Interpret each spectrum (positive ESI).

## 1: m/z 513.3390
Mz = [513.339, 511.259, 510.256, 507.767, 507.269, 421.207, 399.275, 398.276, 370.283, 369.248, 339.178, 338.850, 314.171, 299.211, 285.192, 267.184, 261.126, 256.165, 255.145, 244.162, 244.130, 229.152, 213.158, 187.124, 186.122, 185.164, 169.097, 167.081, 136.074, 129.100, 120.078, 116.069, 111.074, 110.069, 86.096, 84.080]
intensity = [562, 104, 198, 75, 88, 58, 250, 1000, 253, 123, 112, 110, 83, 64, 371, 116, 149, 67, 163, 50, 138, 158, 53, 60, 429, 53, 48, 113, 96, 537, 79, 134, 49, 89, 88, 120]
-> Ion C24H45N6O6+, likely [M+H]+ of C24H44N6O6; structure open. Likely class: Polypeptides. Estimated probability 0.97. Retention time: 90 s.
Peak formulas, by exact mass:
- 84.080 C5H10N+
- 86.096 C5H12N+
- 110.069 C5H8N3+
- 116.069 C5H10NO2+
- 136.074 C8H10NO+
- 167.081 C8H11N2O2+
- 169.097 C8H13N2O2+
- 185.164 C10H21N2O+
- 186.122 C8H16N3O2+
- 213.158 C11H21N2O2+
- 229.152 C11H21N2O3+
- 256.165 C12H22N3O3+
- 261.126 C19H17O+
- 267.184 C18H23N2+
- 285.192 C13H25N4O3+
- 314.171 C14H24N3O5+
- 370.283 C23H36N3O+
- 513.339 C24H45N6O6+ (precursor)

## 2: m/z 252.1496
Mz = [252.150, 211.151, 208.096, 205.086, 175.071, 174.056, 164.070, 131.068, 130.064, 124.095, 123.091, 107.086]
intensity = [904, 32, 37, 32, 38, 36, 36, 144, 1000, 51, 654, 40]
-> Ion C16H18N3+, likely [M+H]+ of C16H17N3; structure open. Likely class: Indoles and derivatives. Estimated probability 0.97. Retention time: 201 s.
Peak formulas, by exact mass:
- 123.091 C7H11N2+
- 130.064 C9H8N+
- 252.150 C16H18N3+ (precursor)

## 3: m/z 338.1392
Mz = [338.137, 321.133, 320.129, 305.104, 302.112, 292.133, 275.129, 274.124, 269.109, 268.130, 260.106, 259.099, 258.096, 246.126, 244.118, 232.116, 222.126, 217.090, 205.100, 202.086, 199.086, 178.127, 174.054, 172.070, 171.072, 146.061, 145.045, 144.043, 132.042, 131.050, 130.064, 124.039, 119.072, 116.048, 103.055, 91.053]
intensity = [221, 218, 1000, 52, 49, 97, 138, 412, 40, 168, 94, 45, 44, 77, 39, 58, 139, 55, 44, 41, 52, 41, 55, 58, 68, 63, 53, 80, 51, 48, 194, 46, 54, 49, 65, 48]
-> Ion formula C20H20NO4+; adduct and structure open. Estimated probability 0.98. Retention time: 198 s.
Peak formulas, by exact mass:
- 91.053 C7H7+
- 103.055 C8H7+
- 116.048 C8H6N+
- 124.039 C6H6NO2+
- 130.064 C9H8N+
- 132.042 C8H6NO+
- 144.043 C9H6NO+
- 146.061 C9H8NO+
- 174.054 C10H8NO2+
- 202.086 C12H12NO2+
- 205.100 C16H13+
- 222.126 C16H16N+
- 246.126 C18H16N+ (C2H4O4 lost)
- 260.106 C18H14NO+ (C2H6O3 lost)
- 268.130 C17H18NO2+ (C3H2O2 lost)
- 292.133 C19H18NO2+ (CH2O2 lost)
- 302.112 C20H16NO2+ (2 H2O lost)
- 320.129 C20H18NO3+ (H2O lost)
- 338.137 C20H20NO4+ (precursor)

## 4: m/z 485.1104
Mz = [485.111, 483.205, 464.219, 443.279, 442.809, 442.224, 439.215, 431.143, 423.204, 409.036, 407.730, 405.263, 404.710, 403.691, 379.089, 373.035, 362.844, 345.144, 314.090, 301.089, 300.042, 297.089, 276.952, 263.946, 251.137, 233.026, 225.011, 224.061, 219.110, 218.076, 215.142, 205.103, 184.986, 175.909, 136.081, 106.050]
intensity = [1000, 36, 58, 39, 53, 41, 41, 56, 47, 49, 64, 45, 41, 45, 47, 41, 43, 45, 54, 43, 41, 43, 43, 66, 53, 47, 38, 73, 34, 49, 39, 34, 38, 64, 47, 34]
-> Ion formula C23H21F3N2NaO3S+; adduct and structure open. Another ion of the same compound would help confirm this. Estimated probability 0.93. Retention time: 357 s.
Peak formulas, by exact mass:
- 106.050 C3H8NO3+
- 409.036 C19H12F2N2NaO3S+ (C4H9F lost)
- 485.111 C23H21F3N2NaO3S+ (precursor)

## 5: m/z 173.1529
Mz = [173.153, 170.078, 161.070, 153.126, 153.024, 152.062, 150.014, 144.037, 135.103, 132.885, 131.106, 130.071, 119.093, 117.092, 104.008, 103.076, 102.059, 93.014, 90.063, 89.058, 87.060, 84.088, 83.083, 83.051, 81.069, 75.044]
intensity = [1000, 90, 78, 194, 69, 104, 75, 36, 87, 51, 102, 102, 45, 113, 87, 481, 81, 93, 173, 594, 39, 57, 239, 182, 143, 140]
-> Ion C10H21O2+, likely [M+H]+ of C10H20O2; structure open. Estimated probability 0.94. Retention time: 254 s.
Structure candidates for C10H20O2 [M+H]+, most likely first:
- 0.35 Capric acid, CCCCCCCCCC(=O)O
- 0.22 Methyl nonanoate, CCCCCCCCC(=O)OC
- 0.07 1,1-dimethoxyoct-1-ene, CCCCCCC=C(OC)OC
- 0.36 other
Peak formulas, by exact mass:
- 75.044 C3H7O2+ (C7H14 lost)
- 81.069 C6H9+ (C4H12O2 lost)
- 83.083 C6H11+ (C4H10O2 lost)
- 103.076 C5H11O2+ (C5H10 lost)
- 131.106 C7H15O2+ (C3H6 lost)
- 173.153 C10H21O2+ (precursor)

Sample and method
Organism: Escherichia coli
Acquired on: maXis 4G
Study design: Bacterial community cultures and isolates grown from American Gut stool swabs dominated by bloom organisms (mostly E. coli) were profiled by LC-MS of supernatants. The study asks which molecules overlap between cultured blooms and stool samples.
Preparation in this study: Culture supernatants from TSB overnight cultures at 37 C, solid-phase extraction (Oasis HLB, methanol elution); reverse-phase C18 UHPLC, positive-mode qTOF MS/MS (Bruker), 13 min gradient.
Extract: solid-phase extraction, methanol eluate
Medium: tryptic soy broth
Material: culture supernatant
Dataset: AMG Bloom Attack
